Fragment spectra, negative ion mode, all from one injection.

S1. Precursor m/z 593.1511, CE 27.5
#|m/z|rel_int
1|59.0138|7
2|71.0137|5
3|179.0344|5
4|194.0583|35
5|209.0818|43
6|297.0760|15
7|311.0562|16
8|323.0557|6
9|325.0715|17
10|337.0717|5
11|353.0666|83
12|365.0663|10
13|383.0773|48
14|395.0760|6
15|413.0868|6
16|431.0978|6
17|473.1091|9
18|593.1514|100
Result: Tentative: Vicenin 2 (C27H30O15, [M-H]-), O=c1cc(-c2ccc(O)cc2)oc2c(C3OC(CO)C(O)C(O)C3O)c(O)c(C3OC(CO)C(O)C(O)C3O)c(O)c12, or a close isomer. The spectrum does not separate it from 5,7-dihydroxy-3-(4-hydroxyphenyl)-6,8-bis[3,4,5-trihydroxy-6-(hydroxymethyl)oxan-2-yl]chromen-4-one (O=c1c(-c2ccc(O)cc2)coc2c(C3OC(CO)C(O)C(O)C3O)c(O)c(C3OC(CO)C(O)C(O)C3O)c(O)c12). Compound class: Phenylpropanoids and polyketides > Flavonoids.
Assigned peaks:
- 593.1514 C27H29O15- precursor
- 473.1091 C23H21O11-
- 383.0773 C20H15O8-
- 365.0663 C20H13O7-
- 353.0666 C19H13O7-
- 337.0717 C19H13O6-
- 325.0715 C18H13O6-
- 323.0557 C18H11O6-
- 311.0562 C17H11O6-

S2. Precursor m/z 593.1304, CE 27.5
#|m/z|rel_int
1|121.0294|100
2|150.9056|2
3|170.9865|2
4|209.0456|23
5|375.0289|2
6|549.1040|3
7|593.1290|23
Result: C30H25O13-; most likely C30H26O13 as [M-H]-. No structure assigned.
Assigned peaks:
- 593.1290 C30H25O13- precursor
- 209.0456 C10H9O5-
- 121.0294 C7H5O2-
Ranked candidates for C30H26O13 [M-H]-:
- O=C(O)c1ccc(C(=O)OCCOC(=O)c2ccc(C(=O)OCCOC(=O)c3ccc(C(=O)OCCO)cc3)cc2)cc1 (29%)
- not listed (71%)

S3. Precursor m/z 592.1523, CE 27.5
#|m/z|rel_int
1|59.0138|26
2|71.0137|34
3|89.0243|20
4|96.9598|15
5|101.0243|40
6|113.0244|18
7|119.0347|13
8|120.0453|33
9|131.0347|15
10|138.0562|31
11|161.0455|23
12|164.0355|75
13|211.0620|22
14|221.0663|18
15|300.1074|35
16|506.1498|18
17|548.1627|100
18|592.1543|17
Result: Formula only (level 4): C23H31NO17, [M-H]-.
Assigned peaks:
- 592.1543 C23H30NO17- precursor
- 548.1627 C22H30NO15- (CO2 lost)
- 221.0663 C8H13O7-
- 211.0620 C10H11O5-
- 164.0355 C8H6NO3-
- 161.0455 C6H9O5-
- 138.0562 C7H8NO2-
- 131.0347 C5H7O4-
- 120.0453 C7H6NO-
- 119.0347 C4H7O4-
- 113.0244 C5H5O3-
- 101.0243 C4H5O3-
- 89.0243 C3H5O3-
- 71.0137 C3H3O2-
- 59.0138 C2H3O2-

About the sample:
Study organism: Selaginella moellendorffii
MS platform: Q Exactive
Project: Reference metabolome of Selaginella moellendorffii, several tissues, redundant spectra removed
